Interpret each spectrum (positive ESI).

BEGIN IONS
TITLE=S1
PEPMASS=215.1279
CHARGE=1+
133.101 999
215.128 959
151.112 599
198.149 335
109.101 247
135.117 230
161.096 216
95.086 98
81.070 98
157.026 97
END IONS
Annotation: Likely formula C11H18O4 ([M+H]+, ion C11H19O4+). Retention time: 3.5 min.
Peak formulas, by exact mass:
  m/z 215.128 precursor
  m/z 161.096 C11H13O+
  m/z 151.112 C10H15O+
  m/z 135.117 C10H15+
  m/z 133.101 C10H13+
  m/z 109.101 C8H13+
  m/z 95.086 C7H11+
  m/z 81.070 C6H9+

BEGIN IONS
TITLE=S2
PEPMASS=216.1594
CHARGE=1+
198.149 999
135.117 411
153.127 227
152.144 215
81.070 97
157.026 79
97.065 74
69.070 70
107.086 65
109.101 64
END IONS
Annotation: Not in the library, but it fragments like a known compound (CCCC(C)CC(CN)CC(=O)O) offset by +27.9949 = +CO. Ion C11H22NO3+, neutral C11H21NO3. The scaffold is a hypothesis. Retention time: 3.6 min.
Peak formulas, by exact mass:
  m/z 198.149 C11H20NO2+
  m/z 153.127 C10H17O+
  m/z 152.144 C10H18N+
  m/z 135.117 C10H15+
  m/z 109.101 C8H13+
  m/z 107.086 C8H11+
  m/z 97.065 C6H9O+
  m/z 81.070 C6H9+
  m/z 69.070 C5H9+

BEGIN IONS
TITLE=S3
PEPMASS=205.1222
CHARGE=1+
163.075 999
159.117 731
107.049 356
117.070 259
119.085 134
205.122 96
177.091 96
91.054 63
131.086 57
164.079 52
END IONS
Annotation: Ion formula C13H17O2+; adduct and structure open. Retention time: 3.7 min.
Peak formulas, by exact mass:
  m/z 205.122 precursor
  m/z 177.091 C11H13O2+
  m/z 163.075 C10H11O2+
  m/z 159.117 C12H15+
  m/z 131.086 C10H11+
  m/z 119.085 C9H11+
  m/z 117.070 C9H9+
  m/z 107.049 C7H7O+
  m/z 91.054 C7H7+

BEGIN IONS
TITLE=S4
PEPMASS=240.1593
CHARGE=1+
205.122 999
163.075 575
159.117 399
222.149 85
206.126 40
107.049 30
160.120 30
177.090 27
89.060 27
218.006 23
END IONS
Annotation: Ion formula C13H22NO3+; adduct and structure open. Retention time: 3.7 min.
Peak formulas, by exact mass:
  m/z 222.149 C13H20NO2+
  m/z 205.122 C13H17O2+
  m/z 163.075 C10H11O2+
  m/z 159.117 C12H15+

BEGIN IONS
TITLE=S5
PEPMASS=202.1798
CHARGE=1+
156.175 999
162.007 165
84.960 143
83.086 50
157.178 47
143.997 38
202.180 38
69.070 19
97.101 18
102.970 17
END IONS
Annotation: Likely formula C11H23NO2 ([M+H]+, ion C11H24NO2+). Retention time: 3.9 min.
Peak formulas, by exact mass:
  m/z 202.180 precursor
  m/z 156.175 C10H22N+
  m/z 83.086 C6H11+
Candidates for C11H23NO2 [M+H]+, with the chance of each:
  2-aminoundecanoic acid, CCCCCCCCCC(N)C(=O)O: 0.45
  CC(C)CCCCCCC(N)C(=O)O (in silico): 0.07
  not listed: 0.48

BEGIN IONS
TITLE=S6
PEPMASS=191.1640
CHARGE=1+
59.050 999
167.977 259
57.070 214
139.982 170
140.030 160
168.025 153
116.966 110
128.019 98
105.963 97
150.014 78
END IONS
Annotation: Likely formula C10H22O3 ([M+H]+, ion C10H23O3+). Class: Organooxygen compounds. Retention time: 3.9 min.
Peak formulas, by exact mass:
  m/z 59.050 C3H7O+
  m/z 57.070 C4H9+
Candidates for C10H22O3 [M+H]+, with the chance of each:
  1-(1-butoxypropan-2-yloxy)propan-2-ol, CCCCOCC(C)OCC(C)O: 0.21
  3-(3-butoxypropoxy)propan-1-ol, CCCCOCCCOCCCO (in silico): 0.05
  2-(2-butoxypropoxy)propan-1-ol, CCCCOC(C)COC(C)CO: 0.04
  not listed: 0.70

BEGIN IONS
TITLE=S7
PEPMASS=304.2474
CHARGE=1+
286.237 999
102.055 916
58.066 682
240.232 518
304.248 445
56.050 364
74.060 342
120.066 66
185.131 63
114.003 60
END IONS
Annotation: Best ion formula, uncertain: C16H34NO4+. Retention time: 4.0 min.
Peak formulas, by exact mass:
  m/z 304.248 precursor
  m/z 286.237 C16H32NO3+
  m/z 240.232 C15H30NO+
  m/z 120.066 C4H10NO3+
  m/z 102.055 C4H8NO2+
  m/z 74.060 C3H8NO+
  m/z 58.066 C3H8N+
  m/z 56.050 C3H6N+

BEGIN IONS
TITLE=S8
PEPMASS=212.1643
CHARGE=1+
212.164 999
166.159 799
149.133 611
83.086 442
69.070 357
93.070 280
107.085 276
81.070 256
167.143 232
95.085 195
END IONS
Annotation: Level 3: related to the [M+H-H2O]+ ion of Dodecanedioic acid, O=C(O)CCCCCCCCCCC(=O)O, with +HN -O (-0.9840 Da). That gives C12H22NO2+. The scaffold is a hypothesis. Retention time: 4.0 min.
Peak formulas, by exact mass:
  m/z 212.164 precursor
  m/z 167.143 C11H19O+
  m/z 166.159 C11H20N+
  m/z 149.133 C11H17+
  m/z 107.085 C8H11+
  m/z 95.085 C7H11+
  m/z 93.070 C7H9+
  m/z 83.086 C6H11+
  m/z 81.070 C6H9+
  m/z 69.070 C5H9+

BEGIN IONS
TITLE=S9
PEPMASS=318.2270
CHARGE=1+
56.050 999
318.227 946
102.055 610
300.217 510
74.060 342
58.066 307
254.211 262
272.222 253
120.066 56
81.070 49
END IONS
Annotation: Likely formula C16H31NO5 ([M+H]+, ion C16H32NO5+). Retention time: 4.0 min.
Peak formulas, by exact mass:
  m/z 318.227 precursor
  m/z 300.217 C16H30NO4+
  m/z 272.222 C15H30NO3+
  m/z 254.211 C15H28NO2+
  m/z 120.066 C4H10NO3+
  m/z 102.055 C4H8NO2+
  m/z 81.070 C6H9+
  m/z 74.060 C3H8NO+
  m/z 58.066 C3H8N+
  m/z 56.050 C3H6N+

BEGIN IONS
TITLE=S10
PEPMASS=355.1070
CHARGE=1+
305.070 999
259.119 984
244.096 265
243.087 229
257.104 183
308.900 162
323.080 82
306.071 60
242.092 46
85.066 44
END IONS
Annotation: Likely formula C14H18N4O5S ([M+H]+, ion C14H19N4O5S+). Retention time: 4.1 min.
Peak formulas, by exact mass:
  m/z 323.080 C13H15N4O4S+
  m/z 305.070 C13H13N4O3S+
  m/z 259.119 C13H15N4O2+
  m/z 257.104 C13H13N4O2+
  m/z 244.096 C12H12N4O2+•
  m/z 243.087 C12H11N4O2+
  m/z 242.092 C13H12N3O2+
  m/z 85.066 C5H9O+

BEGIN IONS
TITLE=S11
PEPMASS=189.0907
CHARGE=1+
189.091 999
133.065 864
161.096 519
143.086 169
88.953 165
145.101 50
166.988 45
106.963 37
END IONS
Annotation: Ion formula C12H13O2+; adduct and structure open. Retention time: 4.2 min.
Peak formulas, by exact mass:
  m/z 189.091 precursor
  m/z 161.096 C11H13O+
  m/z 145.101 C11H13+
  m/z 143.086 C11H11+
  m/z 133.065 C9H9O+

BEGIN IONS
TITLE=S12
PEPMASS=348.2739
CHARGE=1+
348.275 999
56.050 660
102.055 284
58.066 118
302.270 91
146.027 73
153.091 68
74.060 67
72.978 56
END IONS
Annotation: Likely formula C18H37NO5 ([M+H]+, ion C18H38NO5+). Retention time: 4.2 min.
Peak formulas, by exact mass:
  m/z 348.275 precursor
  m/z 302.270 C17H36NO3+
  m/z 153.091 C9H13O2+
  m/z 102.055 C4H8NO2+
  m/z 74.060 C3H8NO+
  m/z 58.066 C3H8N+
  m/z 56.050 C3H6N+

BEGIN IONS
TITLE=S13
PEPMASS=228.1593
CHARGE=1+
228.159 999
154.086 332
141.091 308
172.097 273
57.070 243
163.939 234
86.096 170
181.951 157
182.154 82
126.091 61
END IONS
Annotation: Ion formula C12H22NO3+; adduct and structure open. Retention time: 4.2 min.
Peak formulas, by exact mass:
  m/z 228.159 precursor
  m/z 182.154 C11H20NO+
  m/z 172.097 C8H14NO3+
  m/z 154.086 C8H12NO2+
  m/z 141.091 C8H13O2+
  m/z 126.091 C7H12NO+
  m/z 86.096 C5H12N+
  m/z 57.070 C4H9+

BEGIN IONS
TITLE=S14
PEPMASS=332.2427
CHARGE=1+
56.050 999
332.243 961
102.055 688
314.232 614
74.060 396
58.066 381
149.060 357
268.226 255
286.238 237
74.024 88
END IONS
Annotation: Likely formula C17H33NO5 ([M+H]+, ion C17H34NO5+). Retention time: 4.2 min.
Peak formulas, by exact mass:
  m/z 332.243 precursor
  m/z 314.232 C17H32NO4+
  m/z 286.238 C16H32NO3+
  m/z 268.226 C16H30NO2+
  m/z 149.060 C9H9O2+
  m/z 102.055 C4H8NO2+
  m/z 74.060 C3H8NO+
  m/z 74.024 C2H4NO2+
  m/z 58.066 C3H8N+
  m/z 56.050 C3H6N+

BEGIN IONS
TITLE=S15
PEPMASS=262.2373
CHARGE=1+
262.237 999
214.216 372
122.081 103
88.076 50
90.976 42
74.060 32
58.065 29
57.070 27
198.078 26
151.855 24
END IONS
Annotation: Ion formula C14H32NO3+; adduct and structure open. Class: Organonitrogen compounds. Retention time: 4.3 min.
Peak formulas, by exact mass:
  m/z 262.237 precursor
  m/z 214.216 C13H28NO+
  m/z 122.081 C4H12NO3+
  m/z 88.076 C4H10NO+
  m/z 74.060 C3H8NO+
  m/z 58.065 C3H8N+
  m/z 57.070 C4H9+
Candidates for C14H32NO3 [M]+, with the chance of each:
  CCCCCCCCCC[N+](O)(CCO)CCO (in silico): 0.15
  not listed: 0.85

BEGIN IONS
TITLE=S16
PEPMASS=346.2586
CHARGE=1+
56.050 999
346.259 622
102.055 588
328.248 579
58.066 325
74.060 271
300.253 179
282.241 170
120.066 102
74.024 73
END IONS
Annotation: Likely formula C18H35NO5 ([M+H]+, ion C18H36NO5+). Retention time: 4.5 min.
Peak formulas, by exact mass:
  m/z 346.259 precursor
  m/z 328.248 C18H34NO4+
  m/z 300.253 C17H34NO3+
  m/z 120.066 C4H10NO3+
  m/z 102.055 C4H8NO2+
  m/z 74.060 C3H8NO+
  m/z 74.024 C2H4NO2+
  m/z 58.066 C3H8N+
  m/z 56.050 C3H6N+

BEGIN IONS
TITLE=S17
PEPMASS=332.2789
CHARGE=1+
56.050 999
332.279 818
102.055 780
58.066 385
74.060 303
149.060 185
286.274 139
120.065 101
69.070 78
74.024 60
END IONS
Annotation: Likely formula C18H37NO4 ([M+H]+, ion C18H38NO4+). Retention time: 4.6 min.
Peak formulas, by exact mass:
  m/z 332.279 precursor
  m/z 286.274 C17H36NO2+
  m/z 120.065 C4H10NO3+
  m/z 102.055 C4H8NO2+
  m/z 74.060 C3H8NO+
  m/z 74.024 C2H4NO2+
  m/z 69.070 C5H9+
  m/z 58.066 C3H8N+
  m/z 56.050 C3H6N+

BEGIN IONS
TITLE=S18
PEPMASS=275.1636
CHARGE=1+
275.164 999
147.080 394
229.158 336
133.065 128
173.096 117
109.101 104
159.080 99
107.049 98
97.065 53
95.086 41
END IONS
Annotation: Ion formula C17H23O3+; adduct and structure open. Class: Prenol lipids. Retention time: 4.6 min.
Peak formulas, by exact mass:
  m/z 275.164 precursor
  m/z 229.158 C16H21O+
  m/z 173.096 C12H13O+
  m/z 159.080 C11H11O+
  m/z 147.080 C10H11O+
  m/z 133.065 C9H9O+
  m/z 109.101 C8H13+
  m/z 107.049 C7H7O+
  m/z 97.065 C6H9O+
  m/z 95.086 C7H11+

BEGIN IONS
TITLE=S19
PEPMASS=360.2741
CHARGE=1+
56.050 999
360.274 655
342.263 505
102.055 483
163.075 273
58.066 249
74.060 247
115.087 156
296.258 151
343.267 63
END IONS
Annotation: Likely formula C19H37NO5 ([M+H]+, ion C19H38NO5+). Retention time: 4.8 min.
Peak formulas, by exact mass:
  m/z 360.274 precursor
  m/z 342.263 C19H36NO4+
  m/z 296.258 C18H34NO2+
  m/z 163.075 C10H11O2+
  m/z 102.055 C4H8NO2+
  m/z 74.060 C3H8NO+
  m/z 58.066 C3H8N+
  m/z 56.050 C3H6N+

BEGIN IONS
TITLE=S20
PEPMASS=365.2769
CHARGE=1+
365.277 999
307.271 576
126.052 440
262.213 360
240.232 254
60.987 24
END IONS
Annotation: Lauramidopropyl betaine, CCCCCCCCCCCC(=O)NCCC[N+](C)(C)CC(=O)[O-] or a close isomer (C19H38N2O3, [M+Na]+). Class: Carboxylic acids and derivatives. Retention time: 4.9 min.
Peak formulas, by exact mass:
  m/z 365.277 precursor
  m/z 307.271 C17H36N2NaO+
  m/z 262.213 C15H29NNaO+
  m/z 240.232 C15H30NO+
  m/z 126.052 C4H9NNaO2+
Candidates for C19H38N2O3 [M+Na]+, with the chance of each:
  Lauramidopropyl betaine, CCCCCCCCCCCC(=O)NCCC[N+](C)(C)CC(=O)[O-]: 0.94
  not listed: 0.06

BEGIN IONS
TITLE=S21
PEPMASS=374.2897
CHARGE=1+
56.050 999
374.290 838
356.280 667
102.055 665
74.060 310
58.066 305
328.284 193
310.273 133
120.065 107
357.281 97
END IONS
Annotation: Likely formula C20H39NO5 ([M+H]+, ion C20H40NO5+). Retention time: 5.1 min.
Peak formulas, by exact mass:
  m/z 374.290 precursor
  m/z 356.280 C20H38NO4+
  m/z 328.284 C19H38NO3+
  m/z 310.273 C19H36NO2+
  m/z 120.065 C4H10NO3+
  m/z 102.055 C4H8NO2+
  m/z 74.060 C3H8NO+
  m/z 58.066 C3H8N+
  m/z 56.050 C3H6N+

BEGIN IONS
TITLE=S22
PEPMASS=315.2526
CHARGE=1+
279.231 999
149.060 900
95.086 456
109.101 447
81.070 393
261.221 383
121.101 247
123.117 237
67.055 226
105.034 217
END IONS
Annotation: Likely formula C18H34O4 ([M+H]+, ion C18H35O4+). Retention time: 5.3 min.
Peak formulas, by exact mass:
  m/z 279.231 C18H31O2+
  m/z 261.221 C18H29O+
  m/z 123.117 C9H15+
  m/z 121.101 C9H13+
  m/z 109.101 C8H13+
  m/z 105.034 C7H5O+
  m/z 95.086 C7H11+
  m/z 81.070 C6H9+
  m/z 67.055 C5H7+

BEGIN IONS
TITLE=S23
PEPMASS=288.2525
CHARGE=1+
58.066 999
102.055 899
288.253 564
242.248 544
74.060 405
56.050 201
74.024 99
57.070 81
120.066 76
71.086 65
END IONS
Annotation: Likely formula C16H33NO3 ([M+H]+, ion C16H34NO3+). Retention time: 5.4 min.
Peak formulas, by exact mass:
  m/z 288.253 precursor
  m/z 242.248 C15H32NO+
  m/z 120.066 C4H10NO3+
  m/z 102.055 C4H8NO2+
  m/z 74.060 C3H8NO+
  m/z 74.024 C2H4NO2+
  m/z 71.086 C5H11+
  m/z 58.066 C3H8N+
  m/z 57.070 C4H9+
  m/z 56.050 C3H6N+

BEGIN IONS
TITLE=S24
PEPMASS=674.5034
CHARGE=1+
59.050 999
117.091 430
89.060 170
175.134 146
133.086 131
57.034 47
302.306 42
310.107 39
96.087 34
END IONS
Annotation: C33H68O12, seen as [M+NH4]+; assigned to PPG (11), CC(O)COC(C)COC(C)COC(C)COC(C)COC(C)COC(C)COC(C)COC(C)COC(C)COC(C)CO. Retention time: 5.5 min.
Peak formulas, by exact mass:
  m/z 302.306 C18H40NO2+
  m/z 175.134 C9H19O3+
  m/z 133.086 C6H13O3+
  m/z 117.091 C6H13O2+
  m/z 89.060 C4H9O2+
  m/z 59.050 C3H7O+
  m/z 57.034 C3H5O+
Candidates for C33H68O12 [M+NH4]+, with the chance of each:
  PPG (11), CC(O)COC(C)COC(C)COC(C)COC(C)COC(C)COC(C)COC(C)COC(C)COC(C)COC(C)CO: 0.91
  not listed: 0.09

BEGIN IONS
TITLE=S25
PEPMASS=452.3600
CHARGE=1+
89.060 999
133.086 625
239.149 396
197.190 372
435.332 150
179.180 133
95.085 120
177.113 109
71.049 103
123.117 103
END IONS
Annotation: Likely formula C23H46O7 ([M+NH4]+, ion C23H50NO7+). Retention time: 5.6 min.
Peak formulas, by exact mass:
  m/z 435.332 C23H47O7+
  m/z 239.149 C10H23O6+
  m/z 197.190 C13H25O+
  m/z 179.180 C13H23+
  m/z 177.113 C8H17O4+
  m/z 133.086 C6H13O3+
  m/z 123.117 C9H15+
  m/z 95.085 C7H11+
  m/z 89.060 C4H9O2+
  m/z 71.049 C4H7O+

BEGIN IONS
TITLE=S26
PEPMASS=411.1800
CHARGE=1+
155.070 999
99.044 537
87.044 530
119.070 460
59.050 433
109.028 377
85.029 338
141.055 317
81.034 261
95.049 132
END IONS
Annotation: The ion is best explained as C24H27O6+. Retention time: 5.6 min.
Peak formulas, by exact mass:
  m/z 155.070 C8H11O3+
  m/z 141.055 C7H9O3+
  m/z 119.070 C5H11O3+
  m/z 109.028 C6H5O2+
  m/z 99.044 C5H7O2+
  m/z 95.049 C6H7O+
  m/z 87.044 C4H7O2+
  m/z 85.029 C4H5O2+
  m/z 81.034 C5H5O+
  m/z 59.050 C3H7O+

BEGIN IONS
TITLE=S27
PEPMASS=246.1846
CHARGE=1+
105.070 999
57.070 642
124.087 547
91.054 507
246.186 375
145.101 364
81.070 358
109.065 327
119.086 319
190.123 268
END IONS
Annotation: Ion formula C16H24NO+; adduct and structure open. Retention time: 5.6 min.
Peak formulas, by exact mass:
  m/z 246.186 precursor
  m/z 190.123 C12H16NO+
  m/z 145.101 C11H13+
  m/z 119.086 C9H11+
  m/z 109.065 C7H9O+
  m/z 105.070 C8H9+
  m/z 91.054 C7H7+
  m/z 81.070 C6H9+
  m/z 57.070 C4H9+

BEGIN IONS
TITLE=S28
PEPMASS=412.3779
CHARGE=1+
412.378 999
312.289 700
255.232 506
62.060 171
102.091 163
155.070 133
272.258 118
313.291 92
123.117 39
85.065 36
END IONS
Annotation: Likely formula C25H49NO3 ([M+H]+, ion C25H50NO3+). Retention time: 6.2 min.
Peak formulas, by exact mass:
  m/z 412.378 precursor
  m/z 312.289 C19H38NO2+
  m/z 272.258 C16H34NO2+
  m/z 255.232 C16H31O2+
  m/z 155.070 C8H11O3+
  m/z 123.117 C9H15+
  m/z 102.091 C5H12NO+
  m/z 85.065 C5H9O+
  m/z 62.060 C2H8NO+
Candidates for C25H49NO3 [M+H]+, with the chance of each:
  CCCCCCCCCCCCCC(=O)OCCN1C(C)(C)CC(O)CC1(C)C (in silico): 0.18
  not listed: 0.82

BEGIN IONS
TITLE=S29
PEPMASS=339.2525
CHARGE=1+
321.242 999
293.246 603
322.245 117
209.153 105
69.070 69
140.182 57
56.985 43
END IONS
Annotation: Likely formula C20H34O4 ([M+H]+, ion C20H35O4+). Retention time: 6.3 min.
Peak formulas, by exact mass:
  m/z 321.242 C20H33O3+
  m/z 209.153 C13H21O2+
  m/z 69.070 C5H9+

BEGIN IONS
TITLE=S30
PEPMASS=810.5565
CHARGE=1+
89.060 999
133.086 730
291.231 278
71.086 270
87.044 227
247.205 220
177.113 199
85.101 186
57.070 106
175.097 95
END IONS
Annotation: Likely formula C41H76O14 ([M+NH4]+, ion C41H80NO14+). Class: Phenol ethers. Retention time: 6.6 min.
Peak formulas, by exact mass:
  m/z 291.231 C19H31O2+
  m/z 247.205 C17H27O+
  m/z 177.113 C8H17O4+
  m/z 175.097 C8H15O4+
  m/z 133.086 C6H13O3+
  m/z 89.060 C4H9O2+
  m/z 87.044 C4H7O2+
  m/z 85.101 C6H13+
  m/z 71.086 C5H11+
  m/z 57.070 C4H9+
Candidates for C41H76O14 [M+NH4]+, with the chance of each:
  CCCCCCCCCc1ccc(OCCOCCOCCOCCOCCOCCOCCOCCOCCOCCOCCOCCOCCO)cc1: 0.46
  CCCCCCC(C)(C)c1ccc(OCCOCCOCCOCCOCCOCCOCCOCCOCCOCCOCCOCCOCCO)cc1: 0.07
  CCC(C)CCC(CC)c1ccc(OCCOCCOCCOCCOCCOCCOCCOCCOCCOCCOCCOCCOCCO)cc1: 0.05
  CCCCCC(C)(CC)c1ccc(OCCOCCOCCOCCOCCOCCOCCOCCOCCOCCOCCOCCOCCO)cc1: 0.04
  not listed: 0.38

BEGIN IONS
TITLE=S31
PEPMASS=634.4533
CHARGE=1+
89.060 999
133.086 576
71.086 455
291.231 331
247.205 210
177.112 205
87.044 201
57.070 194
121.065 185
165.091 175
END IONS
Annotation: [M+NH4]+ of Nonoxynol-9 (C33H60O10); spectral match. CCCCCCCCCc1ccc(OCCOCCOCCOCCOCCOCCOCCOCCOCCO)cc1 A positional isomer or stereoisomer could give the same spectrum. Retention time: 6.6 min.
Peak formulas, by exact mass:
  m/z 291.231 C19H31O2+
  m/z 247.205 C17H27O+
  m/z 177.112 C8H17O4+
  m/z 165.091 C10H13O2+
  m/z 133.086 C6H13O3+
  m/z 121.065 C8H9O+
  m/z 89.060 C4H9O2+
  m/z 87.044 C4H7O2+
  m/z 71.086 C5H11+
  m/z 57.070 C4H9+

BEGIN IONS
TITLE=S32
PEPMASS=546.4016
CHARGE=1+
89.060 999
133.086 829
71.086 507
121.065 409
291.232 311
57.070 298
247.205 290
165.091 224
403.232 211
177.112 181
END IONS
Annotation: Level 3: related to the [M+NH4]+ ion of Nonoxynol-9, CCCCCCCCCc1ccc(OCCOCCOCCOCCOCCOCCOCCOCCOCCO)cc1, with -C4H8O2 (-88.0524 Da). Formula C29H52O8, [M+NH4]+. The link is tentative. Retention time: 6.6 min.
Peak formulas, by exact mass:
  m/z 403.232 C20H35O8+
  m/z 291.232 C19H31O2+
  m/z 247.205 C17H27O+
  m/z 165.091 C10H13O2+
  m/z 121.065 C8H9O+
  m/z 71.086 C5H11+
  m/z 57.070 C4H9+

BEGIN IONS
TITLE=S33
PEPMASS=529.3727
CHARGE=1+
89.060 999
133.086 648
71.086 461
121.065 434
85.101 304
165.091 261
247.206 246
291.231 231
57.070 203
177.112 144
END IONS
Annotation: Likely formula C29H52O8 ([M+H]+, ion C29H53O8+). Retention time: 6.7 min.
Peak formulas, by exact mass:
  m/z 247.206 C17H27O+
  m/z 165.091 C10H13O2+
  m/z 121.065 C8H9O+
  m/z 85.101 C6H13+
  m/z 71.086 C5H11+
  m/z 57.070 C4H9+
Candidates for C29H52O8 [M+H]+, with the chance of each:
  CCCCCCCCCc1ccc(OCCOCCOCCOCCOCCOCCOCCO)cc1: 0.43
  CCCCCCC(C)(C)c1ccc(OCCOCCOCCOCCOCCOCCOCCO)cc1: 0.05
  CCCCCCCCCc1ccccc1OCCOCCOCCOCCOCCOCCOCCO: 0.03
  not listed: 0.49

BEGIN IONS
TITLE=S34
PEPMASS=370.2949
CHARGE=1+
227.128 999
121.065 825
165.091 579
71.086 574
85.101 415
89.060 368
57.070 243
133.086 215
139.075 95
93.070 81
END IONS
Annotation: Likely formula C21H36O4 ([M+NH4]+, ion C21H40NO4+). Retention time: 6.8 min.
Peak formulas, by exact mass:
  m/z 227.128 C12H19O4+
  m/z 165.091 C10H13O2+
  m/z 139.075 C8H11O2+
  m/z 121.065 C8H9O+
  m/z 93.070 C7H9+
  m/z 85.101 C6H13+
  m/z 71.086 C5H11+
  m/z 57.070 C4H9+
Candidates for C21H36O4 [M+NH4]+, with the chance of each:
  CCCCCCC(C)(C)c1ccc(OCCOCCOCCO)cc1: 0.29
  not listed: 0.71

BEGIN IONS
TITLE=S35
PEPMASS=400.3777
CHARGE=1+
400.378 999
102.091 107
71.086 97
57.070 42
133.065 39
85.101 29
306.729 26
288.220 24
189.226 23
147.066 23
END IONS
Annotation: Ion formula C24H50NO3+; adduct and structure open. Retention time: 6.8 min.
Peak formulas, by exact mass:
  m/z 400.378 precursor
  m/z 85.101 C6H13+
  m/z 71.086 C5H11+
  m/z 57.070 C4H9+

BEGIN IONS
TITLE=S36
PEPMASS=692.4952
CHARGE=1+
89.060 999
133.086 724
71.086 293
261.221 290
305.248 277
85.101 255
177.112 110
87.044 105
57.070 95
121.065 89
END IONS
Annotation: Likely formula C36H66O11 ([M+NH4]+, ion C36H70NO11+). Class: Phenol ethers. Retention time: 6.9 min.
Peak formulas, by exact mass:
  m/z 305.248 C20H33O2+
  m/z 261.221 C18H29O+
  m/z 177.112 C8H17O4+
  m/z 133.086 C6H13O3+
  m/z 121.065 C8H9O+
  m/z 89.060 C4H9O2+
  m/z 87.044 C4H7O2+
  m/z 85.101 C6H13+
  m/z 71.086 C5H11+
  m/z 57.070 C4H9+
Candidates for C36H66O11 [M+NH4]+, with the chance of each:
  CCCCCCCCCCc1ccc(OCCOCCOCCOCCOCCOCCOCCOCCOCCOCCO)cc1 (in silico): 0.11
  CCCCCCCCCCc1ccccc1OCCOCCOCCOCCOCCOCCOCCOCCOCCOCCO: 0.07
  not listed: 0.82

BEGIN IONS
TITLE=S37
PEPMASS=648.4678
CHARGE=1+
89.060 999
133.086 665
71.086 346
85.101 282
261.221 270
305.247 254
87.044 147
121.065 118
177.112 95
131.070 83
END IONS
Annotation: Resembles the [M+NH4]+ spectrum of Nonoxynol-9 (CCCCCCCCCc1ccc(OCCOCCOCCOCCOCCOCCOCCOCCOCCO)cc1, m/z 634.4525); the precursor differs by +CH2. Likely C34H62O10, observed as [M+NH4]+. Likely change: one more CH2 (methylated form or homolog). The scaffold is a hypothesis. Retention time: 6.9 min.
Peak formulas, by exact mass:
  m/z 305.247 C20H33O2+
  m/z 261.221 C18H29O+
  m/z 131.070 C6H11O3+
  m/z 121.065 C8H9O+
  m/z 87.044 C4H7O2+
  m/z 85.101 C6H13+
  m/z 71.086 C5H11+

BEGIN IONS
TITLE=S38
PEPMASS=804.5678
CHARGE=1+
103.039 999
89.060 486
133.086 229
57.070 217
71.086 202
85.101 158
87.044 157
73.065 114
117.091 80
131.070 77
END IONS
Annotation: Likely formula C39H78O15 ([M+NH4]+, ion C39H82NO15+). Retention time: 7.2 min.
Peak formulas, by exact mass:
  m/z 133.086 C6H13O3+
  m/z 131.070 C6H11O3+
  m/z 117.091 C6H13O2+
  m/z 103.039 C4H7O3+
  m/z 89.060 C4H9O2+
  m/z 87.044 C4H7O2+
  m/z 85.101 C6H13+
  m/z 73.065 C4H9O+
  m/z 71.086 C5H11+
  m/z 57.070 C4H9+
Candidates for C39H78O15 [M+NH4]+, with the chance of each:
  CCCCCCCCCCCCCOCCOCCOCCOCCOCCOCCOCCOCCOCCOCCOCCOCCOCC(=O)O: 0.44
  CCCCCCCCCCCCCOC(=O)COCCOCCOCCOCCOCCOCCOCCOCCOCCOCCOCCOCCO (in silico): 0.03
  CCCCCCCCCCCCOCCOCCOCCOCCOCCOCCOCCOCCOCCOCCOCCOCCOCC(=O)OC: 0.03
  not listed: 0.50

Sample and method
Sample origin: Homo sapiens
MS platform: Q Exactive
Sample: time: 12:00 h; extract: 80% methanol; material: saliva
Study: SEED - Saliva Dataset
